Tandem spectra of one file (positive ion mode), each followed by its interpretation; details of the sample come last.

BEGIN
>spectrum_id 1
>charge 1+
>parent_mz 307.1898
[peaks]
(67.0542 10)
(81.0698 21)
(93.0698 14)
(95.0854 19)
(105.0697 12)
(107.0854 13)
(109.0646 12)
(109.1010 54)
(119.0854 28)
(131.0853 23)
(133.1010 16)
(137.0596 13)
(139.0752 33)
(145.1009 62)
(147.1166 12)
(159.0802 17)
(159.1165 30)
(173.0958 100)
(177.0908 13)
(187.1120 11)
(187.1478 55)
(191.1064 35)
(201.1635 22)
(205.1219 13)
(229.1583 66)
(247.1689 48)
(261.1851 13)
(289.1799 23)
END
Composition C18H27O4+; not identified further. (p = 1.00). Eluted at 298 s.
Peak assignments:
- 67.0542 C5H7+
- 81.0698 C6H9+
- 93.0698 C7H9+
- 95.0854 C7H11+
- 105.0697 C8H9+
- 107.0854 C8H11+
- 109.0646 C7H9O+
- 109.1010 C8H13+
- 119.0854 C9H11+
- 131.0853 C10H11+
- 133.1010 C10H13+
- 137.0596 C8H9O2+
- 139.0752 C8H11O2+
- 145.1009 C11H13+
- 147.1166 C11H15+
- 159.0802 C11H11O+
- 159.1165 C12H15+
- 173.0958 C12H13O+
- 177.0908 C11H13O2+
- 187.1120 C13H15O+
- 187.1478 C14H19+
- 191.1064 C12H15O2+
- 201.1635 C15H21+
- 205.1219 C13H17O2+
- 229.1583 C16H21O+ (C2H6O3 lost)
- 247.1689 C16H23O2+ (C2H4O2 lost)
- 261.1851 C17H25O2+ (CH2O2 lost)
- 289.1799 C18H25O3+ (H2O lost)

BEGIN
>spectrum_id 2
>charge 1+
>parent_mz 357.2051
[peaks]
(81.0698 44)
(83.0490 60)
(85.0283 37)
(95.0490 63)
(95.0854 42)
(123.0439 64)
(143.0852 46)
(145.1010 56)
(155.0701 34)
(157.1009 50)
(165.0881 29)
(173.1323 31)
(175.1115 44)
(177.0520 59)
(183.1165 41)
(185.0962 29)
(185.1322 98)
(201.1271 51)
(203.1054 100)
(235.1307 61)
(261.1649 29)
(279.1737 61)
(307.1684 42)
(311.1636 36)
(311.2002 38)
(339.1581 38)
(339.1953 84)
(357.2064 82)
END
Composition C22H29O4+; not identified further. (p = 1.00). Eluted at 298 s.
Peak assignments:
- 81.0698 C6H9+
- 83.0490 C5H7O+
- 85.0283 C4H5O2+
- 95.0490 C6H7O+
- 95.0854 C7H11+
- 123.0439 C7H7O2+
- 143.0852 C11H11+
- 145.1010 C11H13+
- 155.0701 C8H11O3+
- 157.1009 C12H13+
- 173.1323 C13H17+
- 175.1115 C12H15O+
- 183.1165 C14H15+
- 185.0962 C13H13O+
- 185.1322 C14H17+
- 201.1271 C14H17O+
- 203.1054 C13H15O2+
- 279.1737 C20H23O+ (C2H6O3 lost)
- 307.1684 C21H23O2+ (CH6O2 lost)
- 311.1636 C20H23O3+ (C2H6O lost)
- 311.2002 C21H27O2+ (CH2O2 lost)
- 339.1953 C22H27O3+ (H2O lost)
- 357.2064 C22H29O4+ precursor

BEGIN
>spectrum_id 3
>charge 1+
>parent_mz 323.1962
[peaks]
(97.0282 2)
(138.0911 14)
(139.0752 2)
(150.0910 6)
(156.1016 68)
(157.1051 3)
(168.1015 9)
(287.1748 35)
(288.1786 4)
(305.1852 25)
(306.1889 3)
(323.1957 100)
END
Tentative composition C17H27N2O4+. (p = 0.82). Eluted at 298 s.
Peak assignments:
- 138.0911 C8H12NO+
- 150.0910 C9H12NO+
- 156.1016 C8H14NO2+
- 168.1015 C9H14NO2+
- 287.1748 C17H23N2O2+ (2 H2O lost)
- 305.1852 C17H25N2O3+ (H2O lost)
- 323.1957 C17H27N2O4+ precursor

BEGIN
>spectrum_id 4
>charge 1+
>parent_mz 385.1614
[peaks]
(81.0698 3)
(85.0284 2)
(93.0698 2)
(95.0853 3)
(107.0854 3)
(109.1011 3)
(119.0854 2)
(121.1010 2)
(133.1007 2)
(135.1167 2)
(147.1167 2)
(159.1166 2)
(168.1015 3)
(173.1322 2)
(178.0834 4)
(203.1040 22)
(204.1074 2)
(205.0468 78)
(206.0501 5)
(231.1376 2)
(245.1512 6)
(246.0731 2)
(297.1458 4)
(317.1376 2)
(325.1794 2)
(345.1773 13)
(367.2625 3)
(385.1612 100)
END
Ion C20H26NaO6+, likely [M+Na]+ of C20H26O6; structure open. (p = 0.95). Eluted at 298 s.
Peak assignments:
- 203.1040 C11H16NaO2+
- 205.0468 C9H10NaO4+
- 245.1512 C14H22NaO2+
- 297.1458 C17H22NaO3+ (C3H4O3 lost)
- 385.1612 C20H26NaO6+ precursor

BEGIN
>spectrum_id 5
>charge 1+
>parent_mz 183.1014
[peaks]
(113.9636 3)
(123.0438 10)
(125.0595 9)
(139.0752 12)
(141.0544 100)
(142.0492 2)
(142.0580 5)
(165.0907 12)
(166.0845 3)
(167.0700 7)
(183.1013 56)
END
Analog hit: 2-Methyl-5-(prop-1-en-2-yl)cyclohex-3-enone | C=C(C)C1C=CC(C)C(=O)C1 | [M+H]+ | delta +31.9898 | +O2. So [M+H]+ of C10H14O3. Likely change: two more oxygens. The scaffold is a hypothesis. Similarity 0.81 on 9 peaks. Eluted at 299 s.
Peak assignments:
- 123.0438 C7H7O2+ (C3H8O lost)
- 125.0595 C7H9O2+ (C3H6O lost)
- 139.0752 C8H11O2+ (C2H4O lost)
- 141.0544 C7H9O3+ (C3H6 lost)
- 165.0907 C10H13O2+ (H2O lost)
- 183.1013 C10H15O3+ precursor

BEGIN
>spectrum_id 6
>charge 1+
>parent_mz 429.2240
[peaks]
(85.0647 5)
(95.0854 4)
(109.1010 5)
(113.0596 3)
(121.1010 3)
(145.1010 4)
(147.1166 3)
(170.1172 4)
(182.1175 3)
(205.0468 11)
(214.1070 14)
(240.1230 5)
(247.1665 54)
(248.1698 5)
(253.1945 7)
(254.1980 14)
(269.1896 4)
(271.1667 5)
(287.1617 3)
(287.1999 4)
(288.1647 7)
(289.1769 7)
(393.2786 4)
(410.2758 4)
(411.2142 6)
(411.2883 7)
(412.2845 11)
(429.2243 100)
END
Ion C23H34NaO6+, likely [M+Na]+ of C23H34O6; structure open. (p = 0.91). Eluted at 299 s.
Peak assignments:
- 85.0647 C5H9O+
- 95.0854 C7H11+
- 109.1010 C8H13+
- 113.0596 C6H9O2+
- 145.1010 C11H13+
- 147.1166 C11H15+
- 205.0468 C9H10NaO4+
- 247.1665 C14H24NaO2+
- 253.1945 C19H25+
- 269.1896 C19H25O+
- 271.1667 C16H24NaO2+
- 287.1617 C16H24NaO3+
- 287.1999 C19H27O2+
- 289.1769 C16H26NaO3+
- 411.2142 C23H32NaO5+ (H2O lost)
- 429.2243 C23H34NaO6+ precursor

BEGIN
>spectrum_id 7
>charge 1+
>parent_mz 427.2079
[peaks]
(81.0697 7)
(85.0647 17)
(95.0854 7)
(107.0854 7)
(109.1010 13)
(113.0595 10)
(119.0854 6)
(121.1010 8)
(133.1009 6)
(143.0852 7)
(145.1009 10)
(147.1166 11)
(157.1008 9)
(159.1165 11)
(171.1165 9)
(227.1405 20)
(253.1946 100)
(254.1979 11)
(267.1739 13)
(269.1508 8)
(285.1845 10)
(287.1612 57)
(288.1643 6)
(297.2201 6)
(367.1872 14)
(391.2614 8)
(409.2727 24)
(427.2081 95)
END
Ion C23H32NaO6+, likely [M+Na]+ of C23H32O6; structure open. (p = 0.94). Eluted at 299 s.
Peak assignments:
- 81.0697 C6H9+
- 85.0647 C5H9O+
- 95.0854 C7H11+
- 107.0854 C8H11+
- 109.1010 C8H13+
- 113.0595 C6H9O2+
- 119.0854 C9H11+
- 133.1009 C10H13+
- 143.0852 C11H11+
- 145.1009 C11H13+
- 147.1166 C11H15+
- 157.1008 C12H13+
- 159.1165 C12H15+
- 171.1165 C13H15+
- 227.1405 C14H20NaO+
- 253.1946 C19H25+
- 267.1739 C19H23O+
- 269.1508 C16H22NaO2+
- 285.1845 C19H25O2+
- 287.1612 C16H24NaO3+
- 297.2201 C21H29O+
- 367.1872 C21H28NaO4+ (C2H4O2 lost)
- 427.2081 C23H32NaO6+ precursor

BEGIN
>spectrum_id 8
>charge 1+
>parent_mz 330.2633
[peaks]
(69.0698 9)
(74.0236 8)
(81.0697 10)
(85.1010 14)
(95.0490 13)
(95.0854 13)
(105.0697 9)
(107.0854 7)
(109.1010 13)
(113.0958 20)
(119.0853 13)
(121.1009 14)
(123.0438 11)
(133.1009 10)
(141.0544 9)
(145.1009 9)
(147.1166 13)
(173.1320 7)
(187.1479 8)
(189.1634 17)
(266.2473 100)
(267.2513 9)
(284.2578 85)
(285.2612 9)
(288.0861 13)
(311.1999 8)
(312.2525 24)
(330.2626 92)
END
Ion C18H36NO4+, likely [M+H]+ of C18H35NO4; structure open. (p = 0.98). Eluted at 300 s.
Peak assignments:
- 69.0698 C5H9+
- 74.0236 C2H4NO2+
- 81.0697 C6H9+
- 85.1010 C6H13+
- 95.0490 C6H7O+
- 95.0854 C7H11+
- 105.0697 C8H9+
- 107.0854 C8H11+
- 109.1010 C8H13+
- 113.0958 C7H13O+
- 119.0853 C9H11+
- 123.0438 C7H7O2+
- 133.1009 C10H13+
- 141.0544 C7H9O3+
- 145.1009 C11H13+
- 147.1166 C11H15+
- 173.1320 C13H17+
- 266.2473 C17H32NO+ (CH2O2 + H2O lost)
- 284.2578 C17H34NO2+ (CH2O2 lost)
- 312.2525 C18H34NO3+ (H2O lost)
- 330.2626 C18H36NO4+ precursor
Chance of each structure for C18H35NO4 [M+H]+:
- 2-aminooctadecanedioic acid, NC(CCCCCCCCCCCCCCCC(=O)O)C(=O)O (19%)
- something else (81%)

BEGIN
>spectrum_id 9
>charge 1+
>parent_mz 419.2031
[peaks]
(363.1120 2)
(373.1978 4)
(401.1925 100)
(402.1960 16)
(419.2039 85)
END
Ion C21H32NaO7+, likely [M+Na]+ of C21H32O7; structure open. (p = 0.95). Eluted at 302 s.
Peak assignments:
- 401.1925 C21H30NaO6+ (H2O lost)
- 419.2039 C21H32NaO7+ precursor

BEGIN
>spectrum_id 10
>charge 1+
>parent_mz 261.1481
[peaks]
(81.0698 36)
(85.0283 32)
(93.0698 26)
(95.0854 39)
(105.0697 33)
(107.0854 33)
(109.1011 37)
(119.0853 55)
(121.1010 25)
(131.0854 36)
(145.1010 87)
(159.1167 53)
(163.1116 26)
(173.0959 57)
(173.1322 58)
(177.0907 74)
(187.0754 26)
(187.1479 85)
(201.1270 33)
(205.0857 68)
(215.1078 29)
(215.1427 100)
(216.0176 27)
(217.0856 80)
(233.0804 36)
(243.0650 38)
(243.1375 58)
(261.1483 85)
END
Composition C16H21O3+; not identified further. (p = 1.00). Eluted at 302 s.
Peak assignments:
- 81.0698 C6H9+
- 85.0283 C4H5O2+
- 93.0698 C7H9+
- 95.0854 C7H11+
- 105.0697 C8H9+
- 107.0854 C8H11+
- 109.1011 C8H13+
- 119.0853 C9H11+
- 131.0854 C10H11+
- 145.1010 C11H13+
- 159.1167 C12H15+
- 163.1116 C11H15O+ (C5H6O2 lost)
- 173.0959 C12H13O+ (C4H8O2 lost)
- 173.1322 C13H17+ (C3H4O3 lost)
- 177.0907 C11H13O2+ (C5H8O lost)
- 187.0754 C12H11O2+ (C4H10O lost)
- 187.1479 C14H19+ (C2H2O3 lost)
- 201.1270 C14H17O+ (C2H4O2 lost)
- 205.0857 C12H13O3+ (C4H8 lost)
- 215.1427 C15H19O+ (CH2O2 lost)
- 217.0856 C13H13O3+ (C3H8 lost)
- 243.1375 C16H19O2+ (H2O lost)
- 261.1483 C16H21O3+ precursor

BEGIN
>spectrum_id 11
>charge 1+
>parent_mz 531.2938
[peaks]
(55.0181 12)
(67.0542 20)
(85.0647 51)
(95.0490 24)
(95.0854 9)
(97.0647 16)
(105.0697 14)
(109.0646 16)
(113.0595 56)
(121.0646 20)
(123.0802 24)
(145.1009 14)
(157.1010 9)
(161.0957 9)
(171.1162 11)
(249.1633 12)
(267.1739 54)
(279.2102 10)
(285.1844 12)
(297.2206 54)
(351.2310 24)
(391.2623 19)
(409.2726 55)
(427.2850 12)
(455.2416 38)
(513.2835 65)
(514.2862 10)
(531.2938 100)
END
Composition C30H43O8+; not identified further. (p = 0.98). Eluted at 302 s.
Peak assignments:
- 55.0181 C3H3O+
- 67.0542 C5H7+
- 85.0647 C5H9O+
- 95.0490 C6H7O+
- 95.0854 C7H11+
- 97.0647 C6H9O+
- 105.0697 C8H9+
- 109.0646 C7H9O+
- 113.0595 C6H9O2+
- 121.0646 C8H9O+
- 123.0802 C8H11O+
- 145.1009 C11H13+
- 157.1010 C12H13+
- 161.0957 C11H13O+
- 171.1162 C13H15+
- 249.1633 C19H21+
- 267.1739 C19H23O+
- 279.2102 C21H27+
- 285.1844 C19H25O2+
- 297.2206 C21H29O+
- 351.2310 C24H31O2+
- 391.2623 C27H35O2+
- 409.2726 C27H37O3+
- 455.2416 C27H35O6+ (C3H8O2 lost)
- 513.2835 C30H41O7+ (H2O lost)
- 531.2938 C30H43O8+ precursor

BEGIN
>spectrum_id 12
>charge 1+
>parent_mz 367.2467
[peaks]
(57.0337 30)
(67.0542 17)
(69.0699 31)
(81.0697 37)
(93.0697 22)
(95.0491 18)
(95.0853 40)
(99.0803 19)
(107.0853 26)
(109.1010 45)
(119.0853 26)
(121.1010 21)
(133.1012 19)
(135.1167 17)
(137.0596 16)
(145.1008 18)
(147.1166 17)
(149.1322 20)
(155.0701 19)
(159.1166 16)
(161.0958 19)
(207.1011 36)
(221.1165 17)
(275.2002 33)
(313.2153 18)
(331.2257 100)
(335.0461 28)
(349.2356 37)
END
Composition C21H35O5+; not identified further. (p = 1.00). Eluted at 302 s.
Peak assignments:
- 57.0337 C3H5O+
- 67.0542 C5H7+
- 69.0699 C5H9+
- 81.0697 C6H9+
- 93.0697 C7H9+
- 95.0491 C6H7O+
- 95.0853 C7H11+
- 99.0803 C6H11O+
- 107.0853 C8H11+
- 109.1010 C8H13+
- 119.0853 C9H11+
- 133.1012 C10H13+
- 135.1167 C10H15+
- 137.0596 C8H9O2+
- 145.1008 C11H13+
- 147.1166 C11H15+
- 149.1322 C11H17+
- 155.0701 C8H11O3+
- 159.1166 C12H15+
- 161.0958 C11H13O+
- 207.1011 C12H15O3+
- 221.1165 C13H17O3+
- 275.2002 C18H27O2+ (C3H8O3 lost)
- 313.2153 C21H29O2+ (3 H2O lost)
- 331.2257 C21H31O3+ (2 H2O lost)

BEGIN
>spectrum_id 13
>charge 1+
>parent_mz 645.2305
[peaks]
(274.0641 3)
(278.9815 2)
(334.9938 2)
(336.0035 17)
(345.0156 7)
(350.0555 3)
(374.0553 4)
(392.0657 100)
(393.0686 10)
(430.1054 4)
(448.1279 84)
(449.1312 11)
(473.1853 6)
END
No confident match or formula. Eluted at 303 s.

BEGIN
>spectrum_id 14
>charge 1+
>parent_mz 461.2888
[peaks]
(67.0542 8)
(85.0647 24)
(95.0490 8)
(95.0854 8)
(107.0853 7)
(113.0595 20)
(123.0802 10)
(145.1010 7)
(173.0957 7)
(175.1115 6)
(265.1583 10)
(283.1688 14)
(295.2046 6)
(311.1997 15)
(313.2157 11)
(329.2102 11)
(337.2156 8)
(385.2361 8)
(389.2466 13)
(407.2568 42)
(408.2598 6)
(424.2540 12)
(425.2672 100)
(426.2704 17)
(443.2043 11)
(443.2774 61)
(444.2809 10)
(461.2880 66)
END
Composition C27H41O6+; not identified further. (p = 1.00). Eluted at 305 s.
Peak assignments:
- 67.0542 C5H7+
- 85.0647 C5H9O+
- 95.0490 C6H7O+
- 95.0854 C7H11+
- 107.0853 C8H11+
- 113.0595 C6H9O2+
- 123.0802 C8H11O+
- 145.1010 C11H13+
- 173.0957 C12H13O+
- 175.1115 C12H15O+
- 283.1688 C19H23O2+
- 295.2046 C21H27O+
- 311.1997 C21H27O2+
- 313.2157 C21H29O2+
- 329.2102 C21H29O3+
- 385.2361 C24H33O4+ (C3H8O2 lost)
- 389.2466 C27H33O2+ (H8O4 lost)
- 407.2568 C27H35O3+ (3 H2O lost)
- 425.2672 C27H37O4+ (2 H2O lost)
- 443.2774 C27H39O5+ (H2O lost)
- 461.2880 C27H41O6+ precursor

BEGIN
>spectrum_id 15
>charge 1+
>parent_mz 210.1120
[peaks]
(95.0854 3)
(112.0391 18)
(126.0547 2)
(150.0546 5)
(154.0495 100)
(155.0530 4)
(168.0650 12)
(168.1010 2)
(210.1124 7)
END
Ion C11H16NO3+, likely [M+H]+ of C11H15NO3; structure open. (p = 0.88). Eluted at 305 s.
Peak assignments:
- 112.0391 C5H6NO2+ (C6H10O lost)
- 150.0546 C8H8NO2+ (C3H8O lost)
- 154.0495 C7H8NO3+ (C4H8 lost)
- 168.0650 C8H10NO3+ (C3H6 lost)
- 210.1124 C11H16NO3+ precursor

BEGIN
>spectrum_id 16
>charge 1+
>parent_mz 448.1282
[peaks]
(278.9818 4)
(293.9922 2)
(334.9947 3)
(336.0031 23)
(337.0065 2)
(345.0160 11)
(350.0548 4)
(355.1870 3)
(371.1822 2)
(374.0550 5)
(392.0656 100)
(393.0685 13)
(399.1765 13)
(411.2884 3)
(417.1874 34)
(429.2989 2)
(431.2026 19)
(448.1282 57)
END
No annotation. Eluted at 306 s.

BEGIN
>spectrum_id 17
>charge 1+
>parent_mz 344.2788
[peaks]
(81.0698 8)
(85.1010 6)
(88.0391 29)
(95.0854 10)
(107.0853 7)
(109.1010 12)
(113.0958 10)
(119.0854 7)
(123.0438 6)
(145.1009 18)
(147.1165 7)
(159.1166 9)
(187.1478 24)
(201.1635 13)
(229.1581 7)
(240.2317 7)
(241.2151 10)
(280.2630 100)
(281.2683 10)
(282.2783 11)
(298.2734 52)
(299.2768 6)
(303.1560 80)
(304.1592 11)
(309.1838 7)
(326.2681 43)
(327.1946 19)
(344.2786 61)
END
Composition C19H38NO4+; not identified further. (p = 1.00). Eluted at 306 s.
Peak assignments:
- 81.0698 C6H9+
- 85.1010 C6H13+
- 88.0391 C3H6NO2+
- 95.0854 C7H11+
- 107.0853 C8H11+
- 109.1010 C8H13+
- 113.0958 C7H13O+
- 119.0854 C9H11+
- 123.0438 C7H7O2+
- 145.1009 C11H13+
- 147.1165 C11H15+
- 159.1166 C12H15+
- 187.1478 C14H19+
- 240.2317 C15H30NO+
- 241.2151 C15H29O2+
- 280.2630 C18H34NO+ (CH2O2 + H2O lost)
- 282.2783 C18H36NO+ (CH2O3 lost)
- 298.2734 C18H36NO2+ (CH2O2 lost)
- 326.2681 C19H36NO3+ (H2O lost)
- 344.2786 C19H38NO4+ precursor

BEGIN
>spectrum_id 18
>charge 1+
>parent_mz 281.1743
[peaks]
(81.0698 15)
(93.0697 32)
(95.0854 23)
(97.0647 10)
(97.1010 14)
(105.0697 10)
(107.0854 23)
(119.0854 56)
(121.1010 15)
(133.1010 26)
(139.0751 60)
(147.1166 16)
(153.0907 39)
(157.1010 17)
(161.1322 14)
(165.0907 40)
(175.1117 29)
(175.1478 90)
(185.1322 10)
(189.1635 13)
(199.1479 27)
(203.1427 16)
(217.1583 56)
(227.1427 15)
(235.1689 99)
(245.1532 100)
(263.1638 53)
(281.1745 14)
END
Composition C16H25O4+; not identified further. (p = 1.00). Eluted at 307 s.
Peak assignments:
- 81.0698 C6H9+
- 93.0697 C7H9+
- 95.0854 C7H11+
- 97.0647 C6H9O+
- 97.1010 C7H13+
- 105.0697 C8H9+
- 107.0854 C8H11+
- 119.0854 C9H11+
- 133.1010 C10H13+
- 139.0751 C8H11O2+
- 147.1166 C11H15+
- 153.0907 C9H13O2+
- 161.1322 C12H17+
- 165.0907 C10H13O2+
- 175.1117 C12H15O+
- 175.1478 C13H19+
- 185.1322 C14H17+ (C2H8O4 lost)
- 189.1635 C14H21+ (C2H4O4 lost)
- 199.1479 C15H19+ (CH6O4 lost)
- 203.1427 C14H19O+ (C2H6O3 lost)
- 217.1583 C15H21O+ (CH2O2 + H2O lost)
- 227.1427 C16H19O+ (3 H2O lost)
- 235.1689 C15H23O2+ (CH2O2 lost)
- 245.1532 C16H21O2+ (2 H2O lost)
- 263.1638 C16H23O3+ (H2O lost)
- 281.1745 C16H25O4+ precursor

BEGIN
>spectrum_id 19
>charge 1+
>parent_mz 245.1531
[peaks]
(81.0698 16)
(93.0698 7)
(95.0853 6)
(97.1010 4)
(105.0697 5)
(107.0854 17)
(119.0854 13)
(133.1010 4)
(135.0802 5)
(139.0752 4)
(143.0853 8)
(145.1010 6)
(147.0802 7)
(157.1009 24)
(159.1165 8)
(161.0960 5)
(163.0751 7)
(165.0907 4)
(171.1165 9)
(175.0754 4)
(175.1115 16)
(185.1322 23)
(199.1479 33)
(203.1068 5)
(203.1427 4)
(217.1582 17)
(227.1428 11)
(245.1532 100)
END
Composition C16H21O2+; not identified further. (p = 1.00) Co-elutes with scan 18, which gives this ion as a fragment: possibly formed in the source. Eluted at 308 s.
Peak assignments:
- 81.0698 C6H9+
- 93.0698 C7H9+
- 95.0853 C7H11+
- 97.1010 C7H13+
- 105.0697 C8H9+
- 107.0854 C8H11+
- 119.0854 C9H11+
- 133.1010 C10H13+
- 135.0802 C9H11O+
- 139.0752 C8H11O2+
- 143.0853 C11H11+
- 145.1010 C11H13+
- 147.0802 C10H11O+ (C6H10O lost)
- 157.1009 C12H13+ (C4H8O2 lost)
- 159.1165 C12H15+ (C4H6O2 lost)
- 161.0960 C11H13O+ (C5H8O lost)
- 163.0751 C10H11O2+ (C6H10 lost)
- 165.0907 C10H13O2+ (C6H8 lost)
- 171.1165 C13H15+ (C3H6O2 lost)
- 175.0754 C11H11O2+ (C5H10 lost)
- 175.1115 C12H15O+ (C4H6O lost)
- 185.1322 C14H17+ (C2H4O2 lost)
- 199.1479 C15H19+ (CH2O2 lost)
- 203.1068 C13H15O2+ (C3H6 lost)
- 203.1427 C14H19O+ (C2H2O lost)
- 217.1582 C15H21O+ (CO lost)
- 227.1428 C16H19O+ (H2O lost)
- 245.1532 C16H21O2+ precursor

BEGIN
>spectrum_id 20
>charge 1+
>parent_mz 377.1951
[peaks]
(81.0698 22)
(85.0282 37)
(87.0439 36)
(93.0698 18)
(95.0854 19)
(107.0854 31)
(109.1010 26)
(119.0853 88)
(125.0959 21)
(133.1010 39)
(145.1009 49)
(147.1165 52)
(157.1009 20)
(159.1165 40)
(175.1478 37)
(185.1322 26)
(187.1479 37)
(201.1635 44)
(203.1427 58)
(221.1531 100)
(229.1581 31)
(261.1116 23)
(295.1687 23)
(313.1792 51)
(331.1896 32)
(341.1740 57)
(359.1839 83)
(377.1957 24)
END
Composition C21H29O6+; not identified further. (p = 1.00). Eluted at 311 s.
Peak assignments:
- 81.0698 C6H9+
- 85.0282 C4H5O2+
- 87.0439 C4H7O2+
- 93.0698 C7H9+
- 95.0854 C7H11+
- 107.0854 C8H11+
- 109.1010 C8H13+
- 119.0853 C9H11+
- 125.0959 C8H13O+
- 133.1010 C10H13+
- 145.1009 C11H13+
- 147.1165 C11H15+
- 157.1009 C12H13+
- 159.1165 C12H15+
- 175.1478 C13H19+
- 185.1322 C14H17+
- 187.1479 C14H19+
- 201.1635 C15H21+
- 203.1427 C14H19O+
- 221.1531 C14H21O2+
- 229.1581 C16H21O+
- 261.1116 C15H17O4+
- 295.1687 C20H23O2+ (CH6O4 lost)
- 313.1792 C20H25O3+ (CH2O2 + H2O lost)
- 331.1896 C20H27O4+ (CH2O2 lost)
- 341.1740 C21H25O4+ (2 H2O lost)
- 359.1839 C21H27O5+ (H2O lost)
- 377.1957 C21H29O6+ precursor

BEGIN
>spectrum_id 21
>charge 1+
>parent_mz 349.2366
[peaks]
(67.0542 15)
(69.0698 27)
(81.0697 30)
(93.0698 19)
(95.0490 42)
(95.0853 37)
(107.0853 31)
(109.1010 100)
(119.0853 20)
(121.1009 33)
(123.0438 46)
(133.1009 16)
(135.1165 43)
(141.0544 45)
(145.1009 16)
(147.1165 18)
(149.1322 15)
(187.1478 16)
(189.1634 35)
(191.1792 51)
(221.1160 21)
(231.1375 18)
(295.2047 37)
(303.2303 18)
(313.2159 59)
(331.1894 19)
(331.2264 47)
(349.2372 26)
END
Ion C21H33O4+, likely [M+H]+ of C21H32O4; structure open. (p = 0.94). Eluted at 311 s.
Peak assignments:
- 67.0542 C5H7+
- 69.0698 C5H9+
- 81.0697 C6H9+
- 93.0698 C7H9+
- 95.0490 C6H7O+
- 95.0853 C7H11+
- 107.0853 C8H11+
- 109.1010 C8H13+
- 119.0853 C9H11+
- 123.0438 C7H7O2+
- 133.1009 C10H13+
- 135.1165 C10H15+
- 141.0544 C7H9O3+
- 145.1009 C11H13+
- 147.1165 C11H15+
- 149.1322 C11H17+
- 187.1478 C14H19+
- 189.1634 C14H21+
- 191.1792 C14H23+
- 221.1160 C13H17O3+
- 231.1375 C15H19O2+
- 295.2047 C21H27O+ (3 H2O lost)
- 313.2159 C21H29O2+ (2 H2O lost)
- 331.2264 C21H31O3+ (H2O lost)
- 349.2372 C21H33O4+ precursor

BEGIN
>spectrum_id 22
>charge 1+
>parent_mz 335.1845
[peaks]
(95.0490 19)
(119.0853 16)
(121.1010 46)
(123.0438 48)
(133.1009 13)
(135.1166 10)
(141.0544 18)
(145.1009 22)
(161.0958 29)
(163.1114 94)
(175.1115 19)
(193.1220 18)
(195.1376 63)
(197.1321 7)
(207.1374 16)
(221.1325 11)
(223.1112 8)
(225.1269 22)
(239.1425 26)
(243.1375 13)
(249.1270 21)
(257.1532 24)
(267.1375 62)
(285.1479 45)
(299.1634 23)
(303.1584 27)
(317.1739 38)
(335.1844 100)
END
Composition C19H27O5+; not identified further. (p = 1.00). Eluted at 311 s.
Peak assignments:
- 95.0490 C6H7O+
- 119.0853 C9H11+
- 123.0438 C7H7O2+
- 133.1009 C10H13+
- 135.1166 C10H15+
- 141.0544 C7H9O3+
- 145.1009 C11H13+
- 161.0958 C11H13O+
- 163.1114 C11H15O+
- 175.1115 C12H15O+
- 193.1220 C12H17O2+
- 195.1376 C12H19O2+
- 197.1321 C15H17+
- 207.1374 C13H19O2+
- 221.1325 C17H17+
- 223.1112 C16H15O+
- 225.1269 C16H17O+
- 239.1425 C17H19O+ (C2H8O4 lost)
- 243.1375 C16H19O2+ (C3H8O3 lost)
- 249.1270 C18H17O+ (CH10O4 lost)
- 257.1532 C17H21O2+ (C2H6O3 lost)
- 267.1375 C18H19O2+ (CH8O3 lost)
- 285.1479 C18H21O3+ (CH6O2 lost)
- 299.1634 C19H23O3+ (2 H2O lost)
- 303.1584 C18H23O4+ (CH4O lost)
- 317.1739 C19H25O4+ (H2O lost)
- 335.1844 C19H27O5+ precursor

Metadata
Sample origin: Alternaria
MS platform: Q Exactive
This injection: time: 3 weeks; material: fungal culture extract; extract: ethyl acetate; method: C18 reverse phase, positive ESI, Q Exactive
Dataset: Chemical and Genetic Fungal Diversity
Keywords: LCMS, ALTERNARIA
